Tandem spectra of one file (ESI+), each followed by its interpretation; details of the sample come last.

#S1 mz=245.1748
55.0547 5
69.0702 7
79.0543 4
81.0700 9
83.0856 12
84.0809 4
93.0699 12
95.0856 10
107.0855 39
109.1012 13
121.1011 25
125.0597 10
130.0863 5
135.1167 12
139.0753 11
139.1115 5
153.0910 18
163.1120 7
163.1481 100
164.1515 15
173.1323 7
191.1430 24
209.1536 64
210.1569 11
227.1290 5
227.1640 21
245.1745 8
Likely formula C13H24O4 ([M+H]+, ion C13H25O4+). (p = 0.99). It comes off at 144 s.
Annotated peaks: 245.1745 C13H25O4+ precursor; 227.1640 C13H23O3+ (loss of H2O); 209.1536 C13H21O2+ (loss of 2 H2O); 191.1430 C13H19O+ (loss of 3 H2O); 173.1323 C13H17+ (loss of H8O4); 163.1481 C12H19+ (loss of CH6O4); 163.1120 C11H15O+ (loss of C2H10O3); 139.1115 C9H15O+; 135.1167 C10H15+; 125.0597 C7H9O2+; 109.1012 C8H13+; 107.0855 C8H11+; 95.0856 C7H11+; 93.0699 C7H9+; 83.0856 C6H11+; 81.0700 C6H9+; 79.0543 C6H7+; 69.0702 C5H9+; 55.0547 C4H7+

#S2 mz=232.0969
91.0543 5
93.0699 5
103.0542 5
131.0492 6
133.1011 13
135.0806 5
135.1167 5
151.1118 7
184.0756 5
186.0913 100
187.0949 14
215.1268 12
Ion formula C13H14NO3+; adduct and structure open. (p = 0.97). It comes off at 145 s.
Chance of each structure for C13H13NO3 [M+H]+: 2-(furan-2-ylamino)-3-phenylpropanoic acid, O=C(O)C(Cc1ccccc1)Nc1ccco1, p=6%; O=C(O)C(Cc1ccccc1)N1CC=CC1=O (in silico), p=5%; something else, p=89%
Annotated peaks: 186.0913 C12H12NO+ (loss of CH2O2); 184.0756 C12H10NO+ (loss of CH4O2); 135.0806 C9H11O+ (loss of C4H3NO2); 131.0492 C9H7O+; 103.0542 C8H7+; 93.0699 C7H9+; 91.0543 C7H7+

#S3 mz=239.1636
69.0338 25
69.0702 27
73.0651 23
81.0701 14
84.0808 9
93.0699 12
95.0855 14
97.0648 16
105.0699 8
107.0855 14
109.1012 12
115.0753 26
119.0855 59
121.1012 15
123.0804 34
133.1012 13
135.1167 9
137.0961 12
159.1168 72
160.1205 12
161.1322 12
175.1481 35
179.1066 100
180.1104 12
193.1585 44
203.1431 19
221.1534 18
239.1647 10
Likely formula C14H22O3 ([M+H]+, ion C14H23O3+). (p = 0.79). It comes off at 145 s.
Annotated peaks: 239.1647 C14H23O3+ precursor; 221.1534 C14H21O2+ (loss of H2O); 203.1431 C14H19O+ (loss of 2 H2O); 193.1585 C13H21O+ (loss of CH2O2); 179.1066 C11H15O2+ (loss of C3H8O); 175.1481 C13H19+ (loss of CH2O2 + H2O); 161.1322 C12H17+ (loss of C2H6O3); 159.1168 C12H15+ (loss of C2H8O3); 137.0961 C9H13O+; 135.1167 C10H15+; 123.0804 C8H11O+; 119.0855 C9H11+; 115.0753 C6H11O2+; 109.1012 C8H13+; 107.0855 C8H11+; 105.0699 C8H9+; 97.0648 C6H9O+; 95.0855 C7H11+; 93.0699 C7H9+; 81.0701 C6H9+; 73.0651 C4H9O+; 69.0702 C5H9+; 69.0338 C4H5O+

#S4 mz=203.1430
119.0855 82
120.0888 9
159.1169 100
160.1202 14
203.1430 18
Ion formula C14H19O+; adduct and structure open. (p = 0.99). It comes off at 147 s.
Annotated peaks: 203.1430 C14H19O+ precursor; 159.1169 C12H15+ (loss of C2H4O); 119.0855 C9H11+ (loss of C5H8O)

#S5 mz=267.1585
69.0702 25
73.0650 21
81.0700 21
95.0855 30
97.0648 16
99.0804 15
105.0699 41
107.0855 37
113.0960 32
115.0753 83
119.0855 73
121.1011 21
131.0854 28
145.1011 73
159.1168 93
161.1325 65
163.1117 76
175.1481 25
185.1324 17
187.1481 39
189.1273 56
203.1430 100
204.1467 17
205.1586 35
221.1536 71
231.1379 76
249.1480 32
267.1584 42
Ion formula C15H23O4+; adduct and structure open. (p = 1.00). It comes off at 147 s.
Annotated peaks: 267.1584 C15H23O4+ precursor; 249.1480 C15H21O3+ (loss of H2O); 231.1379 C15H19O2+ (loss of 2 H2O); 221.1536 C14H21O2+ (loss of CH2O2); 205.1586 C14H21O+ (loss of CH2O3); 203.1430 C14H19O+ (loss of CH2O2 + H2O); 189.1273 C13H17O+ (loss of C2H6O3); 187.1481 C14H19+ (loss of CH4O4); 185.1324 C14H17+ (loss of CH6O4); 175.1481 C13H19+ (loss of C2H4O4); 163.1117 C11H15O+; 161.1325 C12H17+; 159.1168 C12H15+; 145.1011 C11H13+; 131.0854 C10H11+; 119.0855 C9H11+; 115.0753 C6H11O2+; 113.0960 C7H13O+; 107.0855 C8H11+; 105.0699 C8H9+; 99.0804 C6H11O+; 97.0648 C6H9O+; 95.0855 C7H11+; 81.0700 C6H9+; 73.0650 C4H9O+; 69.0702 C5H9+

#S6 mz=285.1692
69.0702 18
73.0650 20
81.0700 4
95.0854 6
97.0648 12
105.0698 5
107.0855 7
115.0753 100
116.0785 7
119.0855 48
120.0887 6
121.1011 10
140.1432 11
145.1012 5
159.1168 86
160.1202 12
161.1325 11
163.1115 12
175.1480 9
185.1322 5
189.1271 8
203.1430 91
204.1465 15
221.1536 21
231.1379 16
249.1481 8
Ion formula C15H25O5+; adduct and structure open. (p = 0.99). It comes off at 147 s.
Annotated peaks: 249.1481 C15H21O3+ (loss of 2 H2O); 231.1379 C15H19O2+ (loss of 3 H2O); 221.1536 C14H21O2+ (loss of CH2O2 + H2O); 203.1430 C14H19O+ (loss of CH6O4); 189.1271 C13H17O+ (loss of C2H8O4); 185.1322 C14H17+; 175.1480 C13H19+; 163.1115 C11H15O+; 161.1325 C12H17+; 159.1168 C12H15+; 145.1012 C11H13+; 119.0855 C9H11+; 115.0753 C6H11O2+; 107.0855 C8H11+; 105.0698 C8H9+; 97.0648 C6H9O+; 95.0854 C7H11+; 81.0700 C6H9+; 73.0650 C4H9O+; 69.0702 C5H9+

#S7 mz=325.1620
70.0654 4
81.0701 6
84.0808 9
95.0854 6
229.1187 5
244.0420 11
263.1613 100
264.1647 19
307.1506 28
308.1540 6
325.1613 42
Likely formula C15H26O6 ([M+Na]+, ion C15H26NaO6+). (p = 0.91). It comes off at 147 s.
Annotated peaks: 325.1613 C15H26NaO6+ precursor; 307.1506 C15H24NaO5+ (loss of H2O); 263.1613 C14H24NaO3+ (loss of CH2O3); 95.0854 C7H11+; 81.0701 C6H9+

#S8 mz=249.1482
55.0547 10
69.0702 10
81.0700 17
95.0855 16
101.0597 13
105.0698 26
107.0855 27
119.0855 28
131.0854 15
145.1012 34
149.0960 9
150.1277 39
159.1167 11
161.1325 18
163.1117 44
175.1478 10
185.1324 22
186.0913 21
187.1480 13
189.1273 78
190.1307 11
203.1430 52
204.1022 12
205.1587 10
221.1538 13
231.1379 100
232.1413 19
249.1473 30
Ion formula C15H21O3+; adduct and structure open. (p = 1.00). It comes off at 148 s.
Annotated peaks: 249.1473 C15H21O3+ precursor; 231.1379 C15H19O2+ (loss of H2O); 221.1538 C14H21O2+ (loss of CO); 205.1587 C14H21O+ (loss of CO2); 203.1430 C14H19O+ (loss of CH2O2); 189.1273 C13H17O+ (loss of C2H4O2); 187.1480 C14H19+ (loss of CH2O3); 185.1324 C14H17+ (loss of CH2O2 + H2O); 175.1478 C13H19+ (loss of C2H2O3); 163.1117 C11H15O+ (loss of C4H6O2); 161.1325 C12H17+ (loss of C3H4O3); 159.1167 C12H15+ (loss of C3H6O3); 149.0960 C10H13O+; 145.1012 C11H13+; 131.0854 C10H11+; 119.0855 C9H11+; 107.0855 C8H11+; 105.0698 C8H9+; 101.0597 C5H9O2+; 95.0855 C7H11+; 81.0700 C6H9+; 69.0702 C5H9+; 55.0547 C4H7+

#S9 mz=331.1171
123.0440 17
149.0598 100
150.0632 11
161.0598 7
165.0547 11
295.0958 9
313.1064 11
Likely formula C18H18O6 ([M+H]+, ion C18H19O6+). (p = 0.99). It comes off at 148 s.
Chance of each structure for C18H18O6 [M+H]+: 3,4-bis[(3,4-dihydroxyphenyl)methyl]oxolan-2-one, O=C1OCC(Cc2ccc(O)c(O)c2)C1Cc1ccc(O)c(O)c1, p=13%; O=C1OCC(Cc2cc(O)cc(O)c2)C1Cc1cc(O)cc(O)c1 (in silico), p=6%; something else, p=81%
Annotated peaks: 313.1064 C18H17O5+ (loss of H2O); 295.0958 C18H15O4+ (loss of 2 H2O); 165.0547 C9H9O3+; 161.0598 C10H9O2+; 149.0598 C9H9O2+; 123.0440 C7H7O2+

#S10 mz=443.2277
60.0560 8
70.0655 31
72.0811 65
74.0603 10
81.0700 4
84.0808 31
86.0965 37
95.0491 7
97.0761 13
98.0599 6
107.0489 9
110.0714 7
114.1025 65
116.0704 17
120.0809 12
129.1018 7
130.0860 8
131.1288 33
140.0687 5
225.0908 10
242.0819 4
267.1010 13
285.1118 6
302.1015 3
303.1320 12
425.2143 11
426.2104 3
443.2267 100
Likely formula C23H30N4O5 ([M+H]+, ion C23H31N4O5+). (p = 0.93). It comes off at 153 s.
Annotated peaks: 443.2267 C23H31N4O5+ precursor; 303.1320 C16H19N2O4+; 302.1015 C16H16NO5+; 285.1118 C17H17O4+; 267.1010 C17H15O3+; 242.0819 C14H12NO3+; 225.0908 C15H13O2+; 131.1288 C5H15N4+; 130.0860 C6H12NO2+; 129.1018 C6H13N2O+; 120.0809 C8H10N+; 116.0704 C5H10NO2+; 114.1025 C5H12N3+; 110.0714 C5H8N3+; 107.0489 C7H7O+; 98.0599 C5H8NO+; 97.0761 C5H9N2+; 95.0491 C6H7O+; 86.0965 C5H12N+; 84.0808 C5H10N+; 81.0700 C6H9+; 74.0603 C3H8NO+; 72.0811 C4H10N+; 70.0655 C4H8N+

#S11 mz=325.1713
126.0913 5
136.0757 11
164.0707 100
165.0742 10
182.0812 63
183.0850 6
Not annotated. It comes off at 154 s.

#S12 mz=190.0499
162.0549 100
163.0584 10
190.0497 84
Likely formula C10H7NO3 ([M+H]+, ion C10H8NO3+). (p = 1.00). It comes off at 156 s.
Chance of each structure for C10H7NO3 [M+H]+: Kynurenic acid, O=C(O)c1cc(=O)c2ccccc2[nH]1, p=41%; 8-hydroxy-2-quinolinecarboxylic acid, O=C(O)c1ccc2cccc(O)c2n1, p=7%; something else, p=52%
Annotated peaks: 190.0497 C10H8NO3+ precursor; 162.0549 C9H8NO2+ (loss of CO)

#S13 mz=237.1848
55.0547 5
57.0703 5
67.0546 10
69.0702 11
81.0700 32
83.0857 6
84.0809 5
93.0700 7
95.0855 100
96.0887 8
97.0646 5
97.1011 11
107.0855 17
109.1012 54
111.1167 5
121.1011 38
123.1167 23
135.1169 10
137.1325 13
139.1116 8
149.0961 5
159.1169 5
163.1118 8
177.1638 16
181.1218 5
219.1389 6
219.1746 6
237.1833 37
Ion formula C15H25O2+; adduct and structure open. (p = 1.00). It comes off at 157 s.
Annotated peaks: 237.1833 C15H25O2+ precursor; 219.1746 C15H23O+ (loss of H2O); 181.1218 C11H17O2+ (loss of C4H8); 177.1638 C13H21+ (loss of C2H4O2); 163.1118 C11H15O+ (loss of C4H10O); 159.1169 C12H15+ (loss of C3H10O2); 149.0961 C10H13O+ (loss of C5H12O); 139.1116 C9H15O+ (loss of C6H10O); 137.1325 C10H17+; 135.1169 C10H15+; 123.1167 C9H15+; 111.1167 C8H15+; 109.1012 C8H13+; 107.0855 C8H11+; 97.1011 C7H13+; 97.0646 C6H9O+; 95.0855 C7H11+; 93.0700 C7H9+; 83.0857 C6H11+; 81.0700 C6H9+; 69.0702 C5H9+; 67.0546 C5H7+; 57.0703 C4H9+; 55.0547 C4H7+

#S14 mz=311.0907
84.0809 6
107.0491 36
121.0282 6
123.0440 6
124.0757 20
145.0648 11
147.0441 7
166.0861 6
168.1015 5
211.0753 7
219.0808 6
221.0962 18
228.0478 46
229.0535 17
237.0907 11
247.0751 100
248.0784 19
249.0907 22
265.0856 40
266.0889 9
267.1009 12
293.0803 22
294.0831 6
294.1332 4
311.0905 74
Ion formula C18H15O5+; adduct and structure open. (p = 0.99). It comes off at 159 s.
Annotated peaks: 311.0905 C18H15O5+ precursor; 293.0803 C18H13O4+ (loss of H2O); 267.1009 C17H15O3+ (loss of CO2); 265.0856 C17H13O3+ (loss of CH2O2); 249.0907 C17H13O2+ (loss of CH2O3); 247.0751 C17H11O2+ (loss of CH2O2 + H2O); 237.0907 C16H13O2+ (loss of C2H2O3); 221.0962 C16H13O+ (loss of C2H2O4); 219.0808 C16H11O+ (loss of C2H4O4); 211.0753 C14H11O2+; 147.0441 C9H7O2+; 145.0648 C10H9O+; 123.0440 C7H7O2+; 121.0282 C7H5O2+; 107.0491 C7H7O+

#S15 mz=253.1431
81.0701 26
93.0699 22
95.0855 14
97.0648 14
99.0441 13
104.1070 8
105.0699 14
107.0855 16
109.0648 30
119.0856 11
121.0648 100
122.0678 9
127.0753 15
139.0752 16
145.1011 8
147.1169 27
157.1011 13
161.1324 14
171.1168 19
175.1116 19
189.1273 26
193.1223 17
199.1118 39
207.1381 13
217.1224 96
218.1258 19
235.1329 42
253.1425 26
Ion formula C14H21O4+; adduct and structure open. (p = 1.00). It comes off at 161 s.
Annotated peaks: 253.1425 C14H21O4+ precursor; 235.1329 C14H19O3+ (loss of H2O); 217.1224 C14H17O2+ (loss of 2 H2O); 207.1381 C13H19O2+ (loss of CH2O2); 199.1118 C14H15O+ (loss of 3 H2O); 193.1223 C12H17O2+ (loss of C2H4O2); 189.1273 C13H17O+ (loss of CH2O2 + H2O); 175.1116 C12H15O+ (loss of C2H6O3); 171.1168 C13H15+ (loss of CH6O4); 161.1324 C12H17+ (loss of C2H4O4); 157.1011 C12H13+ (loss of C2H8O4); 147.1169 C11H15+; 145.1011 C11H13+; 139.0752 C8H11O2+; 127.0753 C7H11O2+; 121.0648 C8H9O+; 119.0856 C9H11+; 109.0648 C7H9O+; 107.0855 C8H11+; 105.0699 C8H9+; 99.0441 C5H7O2+; 97.0648 C6H9O+; 95.0855 C7H11+; 93.0699 C7H9+; 81.0701 C6H9+

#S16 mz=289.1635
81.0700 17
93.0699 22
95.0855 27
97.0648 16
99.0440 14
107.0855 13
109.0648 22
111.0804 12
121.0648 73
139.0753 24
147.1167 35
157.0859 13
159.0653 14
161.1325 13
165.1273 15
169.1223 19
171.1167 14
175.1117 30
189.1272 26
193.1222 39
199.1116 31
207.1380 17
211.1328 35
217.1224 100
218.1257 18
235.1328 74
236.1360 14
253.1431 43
Likely formula C14H24O6 ([M+H]+, ion C14H25O6+). (p = 0.99). It comes off at 161 s.
Chance of each structure for C14H24O6 [M+H]+: 3,10-dihydroxy-4,9-dimethyldodec-6-enedioic acid, CC(CC=CCC(C)C(O)CC(=O)O)C(O)CC(=O)O, p=30%; something else, p=70%
Annotated peaks: 253.1431 C14H21O4+ (loss of 2 H2O); 235.1328 C14H19O3+ (loss of 3 H2O); 217.1224 C14H17O2+ (loss of H8O4); 211.1328 C12H19O3+ (loss of C2H6O3); 207.1380 C13H19O2+ (loss of CH6O4); 199.1116 C14H15O+ (loss of H10O5); 193.1222 C12H17O2+ (loss of C2H8O4); 189.1272 C13H17O+; 175.1117 C12H15O+; 171.1167 C13H15+; 169.1223 C10H17O2+; 165.1273 C11H17O+; 161.1325 C12H17+; 159.0653 C7H11O4+; 157.0859 C8H13O3+; 147.1167 C11H15+; 139.0753 C8H11O2+; 121.0648 C8H9O+; 111.0804 C7H11O+; 109.0648 C7H9O+; 107.0855 C8H11+; 99.0440 C5H7O2+; 97.0648 C6H9O+; 95.0855 C7H11+; 93.0699 C7H9+; 81.0700 C6H9+

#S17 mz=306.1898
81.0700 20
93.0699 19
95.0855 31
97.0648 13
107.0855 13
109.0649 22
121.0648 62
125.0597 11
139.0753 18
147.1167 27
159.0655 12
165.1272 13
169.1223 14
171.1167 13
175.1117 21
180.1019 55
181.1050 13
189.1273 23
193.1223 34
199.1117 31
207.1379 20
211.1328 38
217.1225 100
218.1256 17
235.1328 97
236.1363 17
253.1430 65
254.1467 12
Likely formula C14H24O6 ([M+NH4]+, ion C14H28NO6+). (p = 0.99). It comes off at 161 s.
Chance of each structure for C14H24O6 [M+NH4]+: 3,10-dihydroxy-4,9-dimethyldodec-6-enedioic acid, CC(CC=CCC(C)C(O)CC(=O)O)C(O)CC(=O)O, p=29%; something else, p=71%
Annotated peaks: 253.1430 C14H21O4+ (loss of 2 H2O + NH3); 235.1328 C14H19O3+ (loss of H9NO3); 217.1225 C14H17O2+ (loss of H11NO4); 211.1328 C12H19O3+ (loss of C2H9NO3); 207.1379 C13H19O2+ (loss of CH9NO4); 193.1223 C12H17O2+; 189.1273 C13H17O+; 175.1117 C12H15O+; 171.1167 C13H15+; 169.1223 C10H17O2+; 165.1272 C11H17O+; 159.0655 C7H11O4+; 147.1167 C11H15+; 139.0753 C8H11O2+; 125.0597 C7H9O2+; 121.0648 C8H9O+; 109.0649 C7H9O+; 107.0855 C8H11+; 97.0648 C6H9O+; 95.0855 C7H11+; 93.0699 C7H9+; 81.0700 C6H9+

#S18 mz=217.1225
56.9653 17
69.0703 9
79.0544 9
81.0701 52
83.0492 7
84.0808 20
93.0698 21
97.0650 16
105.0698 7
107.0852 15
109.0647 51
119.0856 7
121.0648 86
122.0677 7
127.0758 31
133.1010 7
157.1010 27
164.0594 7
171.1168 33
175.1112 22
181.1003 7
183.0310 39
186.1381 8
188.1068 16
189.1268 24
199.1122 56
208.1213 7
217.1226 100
Precursor ion composition C14H17O2+; no structure assigned. Co-elutes with S15, which gives this ion as a fragment: possibly formed in the source. It comes off at 162 s.
Annotated peaks: 217.1226 C14H17O2+ precursor; 199.1122 C14H15O+ (loss of H2O); 189.1268 C13H17O+ (loss of CO); 181.1003 C14H13+ (loss of 2 H2O); 175.1112 C12H15O+ (loss of C2H2O); 171.1168 C13H15+ (loss of CH2O2); 157.1010 C12H13+ (loss of C2H4O2); 127.0758 C7H11O2+ (loss of C7H6); 121.0648 C8H9O+ (loss of C6H8O); 119.0856 C9H11+ (loss of C5H6O2); 109.0647 C7H9O+; 107.0852 C8H11+; 105.0698 C8H9+; 97.0650 C6H9O+; 93.0698 C7H9+; 83.0492 C5H7O+; 81.0701 C6H9+; 79.0544 C6H7+; 69.0703 C5H9+

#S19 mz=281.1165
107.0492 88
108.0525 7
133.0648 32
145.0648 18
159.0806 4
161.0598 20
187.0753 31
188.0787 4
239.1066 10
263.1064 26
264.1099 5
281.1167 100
Ion formula C18H17O3+; adduct and structure open. (p = 1.00). It comes off at 163 s.
Annotated peaks: 281.1167 C18H17O3+ precursor; 263.1064 C18H15O2+ (loss of H2O); 239.1066 C16H15O2+ (loss of C2H2O); 187.0753 C12H11O2+ (loss of C6H6O); 161.0598 C10H9O2+; 159.0806 C11H11O+; 145.0648 C10H9O+; 133.0648 C9H9O+; 107.0492 C7H7O+

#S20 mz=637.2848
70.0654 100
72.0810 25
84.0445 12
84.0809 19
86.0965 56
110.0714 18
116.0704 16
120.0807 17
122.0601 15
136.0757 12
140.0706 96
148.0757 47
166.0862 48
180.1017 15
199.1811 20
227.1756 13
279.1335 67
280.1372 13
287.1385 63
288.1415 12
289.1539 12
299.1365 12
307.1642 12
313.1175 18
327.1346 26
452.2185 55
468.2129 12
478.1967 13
Likely formula C33H40N4O9 ([M+H]+, ion C33H41N4O9+). (p = 0.92). It comes off at 164 s.
Annotated peaks: 478.1967 C26H28N3O6+; 468.2129 C25H30N3O6+; 452.2185 C25H30N3O5+; 327.1346 C18H19N2O4+; 313.1175 C17H17N2O4+; 307.1642 C16H23N2O4+; 289.1539 C16H21N2O3+; 287.1385 C16H19N2O3+; 279.1335 C14H19N2O4+; 227.1756 C12H23N2O2+; 199.1811 C11H23N2O+; 180.1017 C10H14NO2+; 166.0862 C9H12NO2+; 148.0757 C9H10NO+; 140.0706 C7H10NO2+; 136.0757 C8H10NO+; 122.0601 C7H8NO+; 120.0807 C8H10N+; 116.0704 C5H10NO2+; 110.0714 C5H8N3+; 86.0965 C5H12N+; 84.0809 C5H10N+; 84.0445 C4H6NO+; 72.0810 C4H10N+; 70.0654 C4H8N+

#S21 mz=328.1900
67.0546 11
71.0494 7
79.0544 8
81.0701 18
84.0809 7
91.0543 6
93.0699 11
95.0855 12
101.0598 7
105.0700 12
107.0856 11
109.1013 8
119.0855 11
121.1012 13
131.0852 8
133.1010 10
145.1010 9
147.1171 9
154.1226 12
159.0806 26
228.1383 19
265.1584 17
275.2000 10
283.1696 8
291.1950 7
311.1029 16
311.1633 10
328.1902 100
Tentative composition C20H26NO3+. This ion alone may not settle the call. (p = 0.88). It comes off at 167 s.
Annotated peaks: 328.1902 C20H26NO3+ precursor; 311.1633 C20H23O3+ (loss of NH3); 283.1696 C19H23O2+ (loss of CH3NO); 265.1584 C19H21O+ (loss of CH5NO2); 228.1383 C15H18NO+; 159.0806 C11H11O+; 154.1226 C9H16NO+; 147.1171 C11H15+; 145.1010 C11H13+; 131.0852 C10H11+; 119.0855 C9H11+; 109.1013 C8H13+; 107.0856 C8H11+; 105.0700 C8H9+; 101.0598 C5H9O2+; 95.0855 C7H11+; 93.0699 C7H9+; 91.0543 C7H7+; 84.0809 C5H10N+; 81.0701 C6H9+; 79.0544 C6H7+; 71.0494 C4H7O+; 67.0546 C5H7+

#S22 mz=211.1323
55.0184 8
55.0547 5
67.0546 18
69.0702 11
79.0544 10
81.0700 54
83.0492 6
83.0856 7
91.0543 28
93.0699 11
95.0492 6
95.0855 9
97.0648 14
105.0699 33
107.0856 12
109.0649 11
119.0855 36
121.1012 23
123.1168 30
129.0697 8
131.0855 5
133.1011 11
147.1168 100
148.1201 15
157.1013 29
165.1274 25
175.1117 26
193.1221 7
Ion formula C12H19O3+; adduct and structure open. Possibly formed in the source. (p = 1.00). It comes off at 168 s.
Annotated peaks: 193.1221 C12H17O2+ (loss of H2O); 175.1117 C12H15O+ (loss of 2 H2O); 165.1274 C11H17O+ (loss of CH2O2); 157.1013 C12H13+ (loss of 3 H2O); 147.1168 C11H15+ (loss of CH2O2 + H2O); 131.0855 C10H11+ (loss of C2H8O3); 129.0697 C10H9+ (loss of C2H10O3); 123.1168 C9H15+ (loss of C3H4O3); 119.0855 C9H11+ (loss of C3H8O3); 109.0649 C7H9O+; 107.0856 C8H11+; 105.0699 C8H9+; 97.0648 C6H9O+; 95.0855 C7H11+; 95.0492 C6H7O+; 93.0699 C7H9+; 91.0543 C7H7+; 83.0856 C6H11+; 83.0492 C5H7O+; 81.0700 C6H9+; 79.0544 C6H7+; 69.0702 C5H9+; 67.0546 C5H7+; 55.0547 C4H7+; 55.0184 C3H3O+

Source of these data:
Organism or sample type: Mus musculus
MS platform: Q Exactive
Study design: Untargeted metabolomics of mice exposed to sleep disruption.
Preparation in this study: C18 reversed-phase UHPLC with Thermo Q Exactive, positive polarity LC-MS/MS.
Treatment: sleep disruption (group not specified)
Method: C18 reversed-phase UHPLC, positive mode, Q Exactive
Strain: C57BL/6N
Title: ONR MouseStudy
